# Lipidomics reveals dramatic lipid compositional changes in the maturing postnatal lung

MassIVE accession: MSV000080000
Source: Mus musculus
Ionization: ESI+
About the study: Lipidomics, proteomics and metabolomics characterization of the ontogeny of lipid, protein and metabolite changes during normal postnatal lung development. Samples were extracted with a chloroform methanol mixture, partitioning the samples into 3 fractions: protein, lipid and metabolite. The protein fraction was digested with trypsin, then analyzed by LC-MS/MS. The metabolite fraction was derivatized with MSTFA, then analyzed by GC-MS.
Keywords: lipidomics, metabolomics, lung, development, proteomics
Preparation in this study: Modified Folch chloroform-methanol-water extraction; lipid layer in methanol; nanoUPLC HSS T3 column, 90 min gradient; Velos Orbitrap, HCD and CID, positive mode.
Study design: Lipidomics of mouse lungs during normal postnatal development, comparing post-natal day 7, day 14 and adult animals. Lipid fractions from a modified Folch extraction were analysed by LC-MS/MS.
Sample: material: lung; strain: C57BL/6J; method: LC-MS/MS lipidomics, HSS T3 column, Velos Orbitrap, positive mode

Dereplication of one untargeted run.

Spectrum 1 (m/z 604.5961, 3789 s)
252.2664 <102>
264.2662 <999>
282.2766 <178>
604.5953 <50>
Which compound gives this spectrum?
Head-group and chain ions give ceramide: Cer 18:1;O2/22:0, C40H79NO3, [M+H-H2O]+. Double-bond positions are not determined.
Assigned peaks: 252.2664 C17H34N+ | 264.2662 C18H34N+ | 282.2766 C18H36NO+ | 604.5953 precursor

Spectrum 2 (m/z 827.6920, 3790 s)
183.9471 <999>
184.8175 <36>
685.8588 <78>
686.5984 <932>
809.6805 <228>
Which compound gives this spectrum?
No annotation.

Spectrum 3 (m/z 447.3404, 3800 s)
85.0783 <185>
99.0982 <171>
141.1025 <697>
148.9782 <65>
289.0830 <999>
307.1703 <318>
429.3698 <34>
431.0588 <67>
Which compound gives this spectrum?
Unassigned.

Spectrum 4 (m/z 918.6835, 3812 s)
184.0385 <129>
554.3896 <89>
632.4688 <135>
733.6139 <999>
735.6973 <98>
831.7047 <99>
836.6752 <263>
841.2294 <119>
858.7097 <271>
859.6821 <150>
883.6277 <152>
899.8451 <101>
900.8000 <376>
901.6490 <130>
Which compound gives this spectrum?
Unassigned.

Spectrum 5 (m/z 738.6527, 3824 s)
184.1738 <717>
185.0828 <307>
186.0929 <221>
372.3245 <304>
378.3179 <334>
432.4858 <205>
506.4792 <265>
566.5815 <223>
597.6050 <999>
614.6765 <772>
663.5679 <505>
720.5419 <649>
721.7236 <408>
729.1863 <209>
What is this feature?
No confident match or formula.

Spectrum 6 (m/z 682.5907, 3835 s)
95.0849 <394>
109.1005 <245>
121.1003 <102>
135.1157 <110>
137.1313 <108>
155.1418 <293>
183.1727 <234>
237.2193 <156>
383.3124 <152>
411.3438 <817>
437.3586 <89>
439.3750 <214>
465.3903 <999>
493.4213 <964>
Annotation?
Level 3: TG 38:1 | C41H76O6 | [M+NH4]+. Sum composition; the individual chains are not resolved.
Assigned peaks: 95.0849 C7H11+ | 109.1005 C8H13+ | 121.1003 C9H13+ | 135.1157 C10H15+ | 137.1313 C10H17+ | 155.1418 C10H19O+ | 183.1727 C12H23O+ | 237.2193 C16H29O+ | 383.3124 C23H43O4+ | 411.3438 C25H47O4+ | 437.3586 C27H49O4+ | 439.3750 C27H51O4+ | 465.3903 C29H53O4+ | 493.4213 C31H57O4+

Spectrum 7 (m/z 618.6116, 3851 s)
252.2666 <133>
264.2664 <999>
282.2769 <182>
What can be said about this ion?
Head-group and chain ions give ceramide: Cer 18:1;O2/23:0, C41H81NO3, [M+H-H2O]+.
Assigned peaks: 252.2666 C17H34N+ | 264.2664 C18H34N+ | 282.2769 C18H36NO+

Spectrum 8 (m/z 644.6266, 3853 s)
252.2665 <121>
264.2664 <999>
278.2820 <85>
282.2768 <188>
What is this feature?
Lipid: Cer 18:1;O2/25:1 (C43H83NO3, [M+H-H2O]+). Double-bond positions are not determined.
Assigned peaks: 252.2665 C17H34N+ | 264.2664 C18H34N+ | 278.2820 C19H36N+ | 282.2768 C18H36NO+
